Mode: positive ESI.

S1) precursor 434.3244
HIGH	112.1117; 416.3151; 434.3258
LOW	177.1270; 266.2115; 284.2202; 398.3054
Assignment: Ion formula C26H44NO4+; adduct and structure open. Class: Steroids and steroid derivatives. RT 17.4 min.
Assigned peaks: 112.1117: C7H14N+ | 177.1270: C12H17O+ | 398.3054: C26H40NO2+ loss of 2 H2O | 416.3151: C26H42NO3+ loss of H2O | 434.3258: C26H44NO4+ precursor

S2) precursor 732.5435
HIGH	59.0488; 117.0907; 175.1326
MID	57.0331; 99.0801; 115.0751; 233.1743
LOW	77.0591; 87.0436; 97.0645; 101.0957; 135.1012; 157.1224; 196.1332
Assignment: PPG (12), CC(O)COC(C)COC(C)COC(C)COC(C)COC(C)COC(C)COC(C)COC(C)COC(C)COC(C)COC(C)CO; C36H74O13, [M+NH4]+. No standard was run. Class: Organooxygen compounds. RT 17.5 min.
Ranked candidates for C36H74O13 [M+NH4]+: PPG (12), CC(O)COC(C)COC(C)COC(C)COC(C)COC(C)COC(C)COC(C)COC(C)COC(C)COC(C)COC(C)CO: 0.94 | other: 0.06
Assigned peaks: 57.0331: C3H5O+ | 59.0488: C3H7O+ | 99.0801: C6H11O+ | 101.0957: C6H13O+ | 115.0751: C6H11O2+ | 117.0907: C6H13O2+ | 157.1224: C9H17O2+ | 175.1326: C9H19O3+ | 233.1743: C12H25O4+

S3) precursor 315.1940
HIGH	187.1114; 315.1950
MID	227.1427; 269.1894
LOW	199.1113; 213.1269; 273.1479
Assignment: Level 2: 1,4a-dimethyl-9-oxo-7-propan-2-yl-3,4,10,10a-tetrahydro-2H-phenanthrene-1-carboxylic acid | C20H26O3 | [M+H]+ | CC(C)c1ccc2c(c1)C(=O)CC1C(C)(C(=O)O)CCCC21C. (Prenol lipids). RT 17.6 min.
Assigned peaks: 187.1114: C13H15O+ | 199.1113: C14H15O+ | 213.1269: C15H17O+ | 227.1427: C16H19O+ loss of C4H8O2 | 269.1894: C19H25O+ loss of CH2O2 | 273.1479: C17H21O3+ loss of C3H6 | 315.1950: C20H27O3+ precursor

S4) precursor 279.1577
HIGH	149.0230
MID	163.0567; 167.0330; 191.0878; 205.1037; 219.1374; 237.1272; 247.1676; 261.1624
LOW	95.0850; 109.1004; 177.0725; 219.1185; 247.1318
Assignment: Likely formula C16H22O4 ([M+H]+, ion C16H23O4+). Class: Benzene and substituted derivatives. RT 17.6 min.
Ranked candidates for C16H22O4 [M+H]+: Dibutyl phthalate, CCCCOC(=O)c1ccccc1C(=O)OCCCC: 0.35 | Octyl hydrogen phthalate, CCCCCCCCOC(=O)c1ccccc1C(=O)O: 0.12 | Diisobutyl phthalate, CC(C)COC(=O)c1ccccc1C(=O)OCC(C)C: 0.07 | Butyl isobutyl phthalate, CCCCOC(=O)c1ccccc1C(=O)OCC(C)C: 0.05 | other: 0.41
Assigned peaks: 95.0850: C7H11+ | 109.1004: C8H13+ | 149.0230: C8H5O3+ | 167.0330: C8H7O4+ | 219.1374: C14H19O2+ loss of C2H4O2 | 247.1318: C15H19O3+ loss of CH4O

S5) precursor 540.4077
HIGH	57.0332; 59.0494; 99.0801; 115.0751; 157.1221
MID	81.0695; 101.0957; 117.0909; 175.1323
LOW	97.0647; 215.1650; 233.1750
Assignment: Likely formula C27H54O9 ([M+NH4]+, ion C27H58NO9+). Class: Organooxygen compounds. RT 17.7 min.
Ranked candidates for C27H54O9 [M+NH4]+: C=CCOCC(C)OCC(C)OCC(C)OCC(C)OCC(C)OCC(C)OCC(C)OCC(C)O (in silico): 0.19 | C=CCOC(C)COC(C)COC(C)COC(C)COC(C)COC(C)COC(C)COC(C)CO (in silico): 0.03 | other: 0.78
Assigned peaks: 57.0332: C3H5O+ | 59.0494: C3H7O+ | 81.0695: C6H9+ | 99.0801: C6H11O+ | 101.0957: C6H13O+ | 115.0751: C6H11O2+ | 117.0909: C6H13O2+ | 157.1221: C9H17O2+ | 175.1323: C9H19O3+

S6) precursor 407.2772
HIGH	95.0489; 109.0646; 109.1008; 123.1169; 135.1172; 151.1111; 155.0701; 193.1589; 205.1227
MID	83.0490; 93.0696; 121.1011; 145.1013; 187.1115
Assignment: Ion formula C24H39O5+; adduct and structure open. RT 17.8 min.
Assigned peaks: 83.0490: C5H7O+ | 93.0696: C7H9+ | 95.0489: C6H7O+ | 109.0646: C7H9O+ | 109.1008: C8H13+ | 121.1011: C9H13+ | 123.1169: C9H15+ | 135.1172: C10H15+ | 145.1013: C11H13+ | 151.1111: C10H15O+ | 155.0701: C8H11O3+ | 187.1115: C13H15O+ | 193.1589: C13H21O+

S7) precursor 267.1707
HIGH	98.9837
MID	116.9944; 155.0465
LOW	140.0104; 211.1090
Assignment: Tributyl phosphate, CCCCOP(=O)(OCCCC)OCCCC; C12H27O4P, [M+H]+. No standard was run. Class: Organic phosphoric acids and derivatives. RT 17.8 min.
Ranked candidates for C12H27O4P [M+H]+: Tributyl phosphate, CCCCOP(=O)(OCCCC)OCCCC: 0.90 | other: 0.10
Assigned peaks: 98.9837: H4O4P+ | 155.0465: C4H12O4P+

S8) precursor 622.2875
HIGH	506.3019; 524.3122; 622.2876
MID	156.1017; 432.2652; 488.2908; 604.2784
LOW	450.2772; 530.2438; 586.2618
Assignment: C36H43F2NO4P+ fits the precursor and fragments; [M+H]+ of C36H42F2NO4P. Structure not assigned. RT 17.8 min.
Assigned peaks: 524.3122: C36H40F2N+ loss of H3PO4 | 604.2784: C36H41F2NO3P+ loss of H2O | 622.2876: C36H43F2NO4P+ precursor

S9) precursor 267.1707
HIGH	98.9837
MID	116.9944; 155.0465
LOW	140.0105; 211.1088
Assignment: Tributyl phosphate, CCCCOP(=O)(OCCCC)OCCCC; C12H27O4P, [M+H]+. No standard was run. Class: Organic phosphoric acids and derivatives. RT 17.8 min.
Ranked candidates for C12H27O4P [M+H]+: Tributyl phosphate, CCCCOP(=O)(OCCCC)OCCCC: 0.90 | other: 0.10
Assigned peaks: 98.9837: H4O4P+ | 155.0465: C4H12O4P+

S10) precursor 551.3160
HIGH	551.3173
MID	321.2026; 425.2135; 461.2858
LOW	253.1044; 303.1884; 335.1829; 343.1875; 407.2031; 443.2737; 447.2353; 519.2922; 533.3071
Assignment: Likely formula C28H48O9 ([M+Na]+, ion C28H48NaO9+). RT 17.9 min.
Assigned peaks: 253.1044: C11H18NaO5+ | 321.2026: C17H30NaO4+ | 335.1829: C17H28NaO5+ | 407.2031: C20H32NaO7+ | 425.2135: C20H34NaO8+ | 461.2858: C25H42NaO6+ loss of C3H6O3 | 519.2922: C27H44NaO8+ loss of CH4O | 533.3071: C28H46NaO8+ loss of H2O | 551.3173: C28H48NaO9+ precursor

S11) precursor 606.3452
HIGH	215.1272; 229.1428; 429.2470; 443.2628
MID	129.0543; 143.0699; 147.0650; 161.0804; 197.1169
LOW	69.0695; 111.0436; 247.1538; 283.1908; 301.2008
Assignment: Likely formula C29H48O12 ([M+NH4]+, ion C29H52NO12+). Class: Carboxylic acids and derivatives. RT 17.9 min.
Assigned peaks: 129.0543: C6H9O3+ | 143.0699: C7H11O3+ | 147.0650: C6H11O4+ | 161.0804: C7H13O4+ | 197.1169: C11H17O3+ | 215.1272: C11H19O4+ | 229.1428: C12H21O4+ | 429.2470: C22H37O8+ | 443.2628: C23H39O8+

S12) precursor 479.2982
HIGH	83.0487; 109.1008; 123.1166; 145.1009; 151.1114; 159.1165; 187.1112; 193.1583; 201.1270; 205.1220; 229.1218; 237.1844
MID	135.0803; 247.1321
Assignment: Ion formula C27H43O7+; adduct and structure open. RT 18.1 min.
Assigned peaks: 83.0487: C5H7O+ | 109.1008: C8H13+ | 123.1166: C9H15+ | 135.0803: C9H11O+ | 145.1009: C11H13+ | 151.1114: C10H15O+ | 159.1165: C12H15+ | 187.1112: C13H15O+ | 193.1583: C13H21O+ | 201.1270: C14H17O+ | 205.1220: C13H17O2+ | 229.1218: C15H17O2+ | 237.1844: C15H25O2+ | 247.1321: C15H19O3+

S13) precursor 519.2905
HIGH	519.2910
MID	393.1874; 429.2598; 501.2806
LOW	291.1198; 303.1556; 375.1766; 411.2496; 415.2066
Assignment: Likely formula C27H44O8 ([M+Na]+, ion C27H44NaO8+). RT 18.1 min.
Assigned peaks: 291.1198: C14H20NaO5+ | 303.1556: C16H24NaO4+ | 375.1766: C19H28NaO6+ | 393.1874: C19H30NaO7+ | 411.2496: C24H36NaO4+ | 415.2066: C22H32NaO6+ | 429.2598: C24H38NaO5+ loss of C3H6O3 | 501.2806: C27H42NaO7+ loss of H2O | 519.2910: C27H44NaO8+ precursor

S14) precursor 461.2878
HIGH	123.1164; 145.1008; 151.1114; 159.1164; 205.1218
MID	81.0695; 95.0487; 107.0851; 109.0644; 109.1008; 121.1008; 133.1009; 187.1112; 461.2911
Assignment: Ion formula C27H41O6+; adduct and structure open. RT 18.1 min.
Assigned peaks: 81.0695: C6H9+ | 95.0487: C6H7O+ | 107.0851: C8H11+ | 109.0644: C7H9O+ | 109.1008: C8H13+ | 121.1008: C9H13+ | 123.1164: C9H15+ | 133.1009: C10H13+ | 145.1008: C11H13+ | 151.1114: C10H15O+ | 159.1164: C12H15+ | 187.1112: C13H15O+ | 205.1218: C13H17O2+ | 461.2911: C27H41O6+ precursor

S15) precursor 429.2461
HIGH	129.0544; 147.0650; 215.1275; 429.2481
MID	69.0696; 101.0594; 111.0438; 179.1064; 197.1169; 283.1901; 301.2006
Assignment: Ion formula C22H37O8+; adduct and structure open. RT 18.1 min.
Assigned peaks: 69.0696: C5H9+ | 101.0594: C5H9O2+ | 111.0438: C6H7O2+ | 129.0544: C6H9O3+ | 147.0650: C6H11O4+ | 179.1064: C11H15O2+ | 197.1169: C11H17O3+ | 215.1275: C11H19O4+ | 283.1901: C16H27O4+ | 301.2006: C16H29O5+ | 429.2481: C22H37O8+ precursor

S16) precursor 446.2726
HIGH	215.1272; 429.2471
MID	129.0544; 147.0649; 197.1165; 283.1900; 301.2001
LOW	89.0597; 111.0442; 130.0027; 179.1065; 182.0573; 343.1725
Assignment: Ion formula C22H40NO8+; adduct and structure open. RT 18.1 min.
Assigned peaks: 129.0544: C6H9O3+ | 147.0649: C6H11O4+ | 197.1165: C11H17O3+ | 215.1272: C11H19O4+ | 283.1900: C16H27O4+ | 301.2001: C16H29O5+ | 429.2471: C22H37O8+ loss of NH3

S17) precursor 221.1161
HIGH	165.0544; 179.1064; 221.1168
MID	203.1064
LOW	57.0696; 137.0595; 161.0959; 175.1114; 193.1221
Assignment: Ion formula C13H17O3+; adduct and structure open. RT 18.3 min.
Assigned peaks: 161.0959: C11H13O+ loss of C2H4O2 | 165.0544: C9H9O3+ loss of C4H8 | 179.1064: C11H15O2+ loss of C2H2O | 193.1221: C12H17O2+ loss of CO | 203.1064: C13H15O2+ loss of H2O | 221.1168: C13H17O3+ precursor

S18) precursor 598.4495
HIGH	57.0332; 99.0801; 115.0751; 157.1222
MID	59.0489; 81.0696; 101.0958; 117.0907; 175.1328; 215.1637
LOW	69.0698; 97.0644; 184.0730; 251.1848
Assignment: Likely formula C30H60O10 ([M+NH4]+, ion C30H64NO10+). Class: Organooxygen compounds. RT 18.3 min.
Ranked candidates for C30H60O10 [M+NH4]+: C=CCOCC(C)OCC(C)OCC(C)OCC(C)OCC(C)OCC(C)OCC(C)OCC(C)OCC(C)O (in silico): 0.18 | C=CCOC(C)COC(C)COC(C)COC(C)COC(C)COC(C)COC(C)COC(C)COC(C)CO (in silico): 0.05 | other: 0.77
Assigned peaks: 57.0332: C3H5O+ | 59.0489: C3H7O+ | 81.0696: C6H9+ | 97.0644: C6H9O+ | 99.0801: C6H11O+ | 101.0958: C6H13O+ | 115.0751: C6H11O2+ | 117.0907: C6H13O2+ | 157.1222: C9H17O2+ | 175.1328: C9H19O3+ | 215.1637: C12H23O3+

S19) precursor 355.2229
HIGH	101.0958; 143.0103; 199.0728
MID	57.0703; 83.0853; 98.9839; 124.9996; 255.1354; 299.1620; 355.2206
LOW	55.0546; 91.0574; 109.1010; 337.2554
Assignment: Likely formula C16H35O6P ([M+H]+, ion C16H36O6P+). Class: Organic phosphoric acids and derivatives. RT 18.4 min.
Ranked candidates for C16H35O6P [M+H]+: CCCCOCCOP(=O)(OCCCC)OCCOCCCC (in silico): 0.22 | other: 0.78
Assigned peaks: 57.0703: C4H9+ | 83.0853: C6H11+ | 98.9839: H4O4P+ | 101.0958: C6H13O+ | 124.9996: C2H6O4P+ | 143.0103: C2H8O5P+ | 199.0728: C6H16O5P+ | 255.1354: C10H24O5P+ | 299.1620: C12H28O6P+ loss of C4H8 | 355.2206: C16H36O6P+ precursor

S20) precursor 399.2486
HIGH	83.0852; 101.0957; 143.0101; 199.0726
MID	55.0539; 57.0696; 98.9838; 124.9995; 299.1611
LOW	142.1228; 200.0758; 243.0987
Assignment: C18H39O7P, seen as [M+H]+. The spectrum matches Tri(butoxyethyl)phosphate, CCCCOCCOP(=O)(OCCOCCCC)OCCOCCCC (MSI level 2). A positional isomer or stereoisomer could give the same spectrum. Class: Organic acids and derivatives > Organic phosphoric acids and derivatives. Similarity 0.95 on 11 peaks. RT 18.6 min.
Assigned peaks: 57.0696: C4H9+ | 83.0852: C6H11+ | 98.9838: H4O4P+ | 101.0957: C6H13O+ | 124.9995: C2H6O4P+ | 143.0101: C2H8O5P+ | 199.0726: C6H16O5P+ | 243.0987: C8H20O6P+ | 299.1611: C12H28O6P+

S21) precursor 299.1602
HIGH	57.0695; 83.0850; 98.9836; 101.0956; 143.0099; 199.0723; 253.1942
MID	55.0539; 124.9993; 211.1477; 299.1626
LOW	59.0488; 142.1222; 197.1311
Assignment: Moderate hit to Bis(2-butoxyethyl) hydrogen phosphate, CCCCOCCOP(=O)(O)OCCOCCCC; C12H27O6P as [M+H]+. The formula is firmer than the structure. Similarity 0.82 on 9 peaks. May be an in-source fragment of S20. RT 18.6 min.
Assigned peaks: 55.0539: C4H7+ | 57.0695: C4H9+ | 59.0488: C3H7O+ | 83.0850: C6H11+ | 98.9836: H4O4P+ | 101.0956: C6H13O+ | 143.0099: C2H8O5P+ | 199.0723: C6H16O5P+ | 299.1626: C12H28O6P+ precursor

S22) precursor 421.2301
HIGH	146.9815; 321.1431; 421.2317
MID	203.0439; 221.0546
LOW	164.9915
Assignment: Likely formula C18H39O7P ([M+Na]+, ion C18H39NaO7P+). Class: Organic phosphoric acids and derivatives. RT 18.6 min.
Ranked candidates for C18H39O7P [M+Na]+: Tri(butoxyethyl)phosphate, CCCCOCCOP(=O)(OCCOCCCC)OCCOCCCC: 0.17 | other: 0.83
Assigned peaks: 146.9815: C2H5NaO4P+ | 203.0439: C6H13NaO4P+ | 221.0546: C6H15NaO5P+ | 321.1431: C12H27NaO6P+ | 421.2317: C18H39NaO7P+ precursor

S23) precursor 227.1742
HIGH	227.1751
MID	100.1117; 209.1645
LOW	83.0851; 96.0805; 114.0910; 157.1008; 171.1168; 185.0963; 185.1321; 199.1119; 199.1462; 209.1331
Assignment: Likely formula C12H22N2O2 ([M+H]+, ion C12H23N2O2+). RT 18.7 min.
Ranked candidates for C12H22N2O2 [M+H]+: 1,8-diazacyclotetradeca-7,14-diene-7,14-diol, OC1=NCCCCCC(O)=NCCCCC1: 0.40 | 1,8-diazacyclotetradecane-2,7-dione, O=C1CCCCC(=O)NCCCCCCN1: 0.11 | 6-(3,4,5,6-tetrahydro-2H-azepin-7-ylamino)hexanoic acid, O=C(O)CCCCCNC1=NCCCCC1: 0.06 | other: 0.43
Assigned peaks: 96.0805: C6H10N+ | 100.1117: C6H14N+ | 114.0910: C6H12NO+ | 209.1645: C12H21N2O+ loss of H2O | 227.1751: C12H23N2O2+ precursor

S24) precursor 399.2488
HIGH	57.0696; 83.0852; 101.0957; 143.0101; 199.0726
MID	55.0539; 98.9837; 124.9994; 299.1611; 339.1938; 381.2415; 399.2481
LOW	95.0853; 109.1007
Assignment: Tri(butoxyethyl)phosphate, CCCCOCCOP(=O)(OCCOCCCC)OCCOCCCC; C18H39O7P, [M+H]+. No standard was run. Class: Organic phosphoric acids and derivatives. RT 18.8 min.
Ranked candidates for C18H39O7P [M+H]+: Tri(butoxyethyl)phosphate, CCCCOCCOP(=O)(OCCOCCCC)OCCOCCCC: 0.93 | other: 0.07
Assigned peaks: 55.0539: C4H7+ | 57.0696: C4H9+ (*CCCC) | 83.0852: C6H11+ | 95.0853: C7H11+ | 98.9837: H4O4P+ | 101.0957: C6H13O+ (*CCOCCCC) | 109.1007: C8H13+ | 124.9994: C2H6O4P+ | 143.0101: C2H8O5P+ | 199.0726: C6H16O5P+ | 299.1611: C12H28O6P+ (*OP(=O)(OCCOCCCC)OCCOCCCC) | 399.2481: C18H40O7P+ precursor

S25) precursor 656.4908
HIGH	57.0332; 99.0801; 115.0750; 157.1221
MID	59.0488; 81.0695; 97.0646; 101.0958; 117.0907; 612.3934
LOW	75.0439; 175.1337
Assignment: Likely formula C33H66O11 ([M+NH4]+, ion C33H70NO11+). Class: Organooxygen compounds. RT 19.0 min.
Ranked candidates for C33H66O11 [M+NH4]+: C=CCOCC(C)OCC(C)OCC(C)OCC(C)OCC(C)OCC(C)OCC(C)OCC(C)OCC(C)OCC(C)O (in silico): 0.10 | C=CCOC(C)COC(C)COC(C)COC(C)COC(C)COC(C)COC(C)COC(C)COC(C)COC(C)CO (in silico): 0.08 | CCC(C)(C)C(=O)OCC(C)OCC(C)OCC(C)OCC(C)OCC(C)OCC(C)OCC(C)OCC(C)OCC(C)O: 0.03 | C=CCOCCCOCCCOCCCOCCCOCCCOCCCOCCCOCCCOCCCOCC(C)O: 0.03 | other: 0.76
Assigned peaks: 57.0332: C3H5O+ | 59.0488: C3H7O+ | 81.0695: C6H9+ | 97.0646: C6H9O+ | 99.0801: C6H11O+ | 101.0958: C6H13O+ | 115.0750: C6H11O2+ | 117.0907: C6H13O2+ | 157.1221: C9H17O2+

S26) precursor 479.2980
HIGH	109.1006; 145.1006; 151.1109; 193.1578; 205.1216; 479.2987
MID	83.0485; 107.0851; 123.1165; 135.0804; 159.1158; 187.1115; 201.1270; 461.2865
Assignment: Ion formula C27H43O7+; adduct and structure open. RT 19.0 min.
Ranked candidates for C27H42O7 [M+H]+: CC=CCCC1CC=CC(O)C(C)(C)C(=O)C(C)C=C(C)C2(C)CC(O)CC(O)(CC(=O)O1)O2: 0.08 | 20,21-didehydroacutiphycin, CC=CCCC1CC=C(C)C(O)C(C)(C)C(=O)C(C)C=C(C)C2CC(O)CC(O)(CC(=O)O1)O2: 0.06 | other: 0.86
Assigned peaks: 83.0485: C5H7O+ | 107.0851: C8H11+ | 109.1006: C8H13+ | 123.1165: C9H15+ | 135.0804: C9H11O+ | 145.1006: C11H13+ | 151.1109: C10H15O+ | 159.1158: C12H15+ | 187.1115: C13H15O+ | 193.1578: C13H21O+ | 201.1270: C14H17O+ | 205.1216: C13H17O2+ | 479.2987: C27H43O7+ precursor

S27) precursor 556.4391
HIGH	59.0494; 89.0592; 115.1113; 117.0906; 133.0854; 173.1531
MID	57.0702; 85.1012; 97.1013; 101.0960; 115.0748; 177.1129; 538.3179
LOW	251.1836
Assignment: Likely formula C28H58O9 ([M+NH4]+, ion C28H62NO9+). Class: Organooxygen compounds. RT 19.0 min.
Ranked candidates for C28H58O9 [M+NH4]+: CCCCOCC(C)OCC(C)OCC(C)OCC(C)OCC(C)OCC(C)OCC(C)OCC(C)O: 0.49 | CCCCOC(C)COC(C)COC(C)COC(C)COC(C)COC(C)COC(C)COC(C)CO: 0.08 | other: 0.43
Assigned peaks: 57.0702: C4H9+ | 59.0494: C3H7O+ | 85.1012: C6H13+ | 89.0592: C4H9O2+ | 97.1013: C7H13+ | 101.0960: C6H13O+ | 115.0748: C6H11O2+ | 115.1113: C7H15O+ | 117.0906: C6H13O2+ | 133.0854: C6H13O3+ | 173.1531: C10H21O2+ | 251.1836: C12H27O5+

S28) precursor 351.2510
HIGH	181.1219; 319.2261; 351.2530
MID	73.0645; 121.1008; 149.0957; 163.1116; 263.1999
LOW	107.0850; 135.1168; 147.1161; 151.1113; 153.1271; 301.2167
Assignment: Ion formula C21H35O4+; adduct and structure open. RT 19.1 min.
Assigned peaks: 73.0645: C4H9O+ | 121.1008: C9H13+ | 149.0957: C10H13O+ | 151.1113: C10H15O+ | 153.1271: C10H17O+ | 163.1116: C11H15O+ | 181.1219: C11H17O2+ | 263.1999: C17H27O2+ loss of C4H8O2 | 319.2261: C20H31O3+ loss of CH4O | 351.2530: C21H35O4+ precursor

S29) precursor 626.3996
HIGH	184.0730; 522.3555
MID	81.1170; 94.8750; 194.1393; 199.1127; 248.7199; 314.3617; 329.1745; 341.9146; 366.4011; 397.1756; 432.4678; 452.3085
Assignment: Unknown. RT 19.1 min.

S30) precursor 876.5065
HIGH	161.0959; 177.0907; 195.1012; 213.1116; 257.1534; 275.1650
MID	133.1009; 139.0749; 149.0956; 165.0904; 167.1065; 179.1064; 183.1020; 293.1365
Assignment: Ion formula C47H74NO14+; adduct and structure open. Class: Macrolides and analogues. RT 19.1 min.
Assigned peaks: 133.1009: C10H13+ | 139.0749: C8H11O2+ | 149.0956: C10H13O+ | 161.0959: C11H13O+ | 165.0904: C10H13O2+ | 167.1065: C10H15O2+ | 177.0907: C11H13O2+ | 179.1064: C11H15O2+ | 183.1020: C10H15O3+ | 195.1012: C11H15O3+ | 213.1116: C11H17O4+ | 257.1534: C17H21O2+ | 275.1650: C20H21N+• | 293.1365: C16H21O5+

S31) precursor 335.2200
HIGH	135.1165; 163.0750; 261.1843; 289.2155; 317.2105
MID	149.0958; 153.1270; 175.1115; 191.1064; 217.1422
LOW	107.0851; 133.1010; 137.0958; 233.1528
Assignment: Ion formula C20H31O4+; adduct and structure open. RT 19.2 min.
Assigned peaks: 107.0851: C8H11+ | 133.1010: C10H13+ | 135.1165: C10H15+ | 137.0958: C9H13O+ | 149.0958: C10H13O+ | 153.1270: C10H17O+ | 163.0750: C10H11O2+ | 175.1115: C12H15O+ | 191.1064: C12H15O2+ | 217.1422: C11H21O4+ | 233.1528: C15H21O2+ | 261.1843: C17H25O2+ loss of C3H6O2 | 289.2155: C19H29O2+ loss of CH2O2 | 317.2105: C20H29O3+ loss of H2O

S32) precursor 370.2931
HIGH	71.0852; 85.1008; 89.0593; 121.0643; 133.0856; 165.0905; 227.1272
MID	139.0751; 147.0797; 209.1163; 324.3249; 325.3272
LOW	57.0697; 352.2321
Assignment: Likely formula C21H36O4 ([M+NH4]+, ion C21H40NO4+). Class: Phenol ethers. RT 19.2 min.
Ranked candidates for C21H36O4 [M+NH4]+: CCCCCCC(C)(C)c1ccc(OCCOCCOCCO)cc1: 0.29 | other: 0.71
Assigned peaks: 57.0697: C4H9+ | 71.0852: C5H11+ | 85.1008: C6H13+ | 121.0643: C8H9O+ | 139.0751: C8H11O2+ | 147.0797: C10H11O+ | 165.0905: C10H13O2+ | 227.1272: C12H19O4+

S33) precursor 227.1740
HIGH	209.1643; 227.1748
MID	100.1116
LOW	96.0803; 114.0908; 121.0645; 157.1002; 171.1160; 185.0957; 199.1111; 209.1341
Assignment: Ion formula C12H23N2O2+; adduct and structure open. RT 19.3 min.
Assigned peaks: 96.0803: C6H10N+ | 100.1116: C6H14N+ | 114.0908: C6H12NO+ | 121.0645: C8H9O+ | 209.1643: C12H21N2O+ loss of H2O | 227.1748: C12H23N2O2+ precursor

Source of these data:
Source given for the study: environmental samples
MS platform: LTQ Orbitrap Elite
Study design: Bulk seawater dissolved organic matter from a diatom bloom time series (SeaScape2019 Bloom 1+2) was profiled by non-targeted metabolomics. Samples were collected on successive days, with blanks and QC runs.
Extract: solid phase extraction, PPL 200 mg
Material: bulk seawater dissolved organic matter
Dataset: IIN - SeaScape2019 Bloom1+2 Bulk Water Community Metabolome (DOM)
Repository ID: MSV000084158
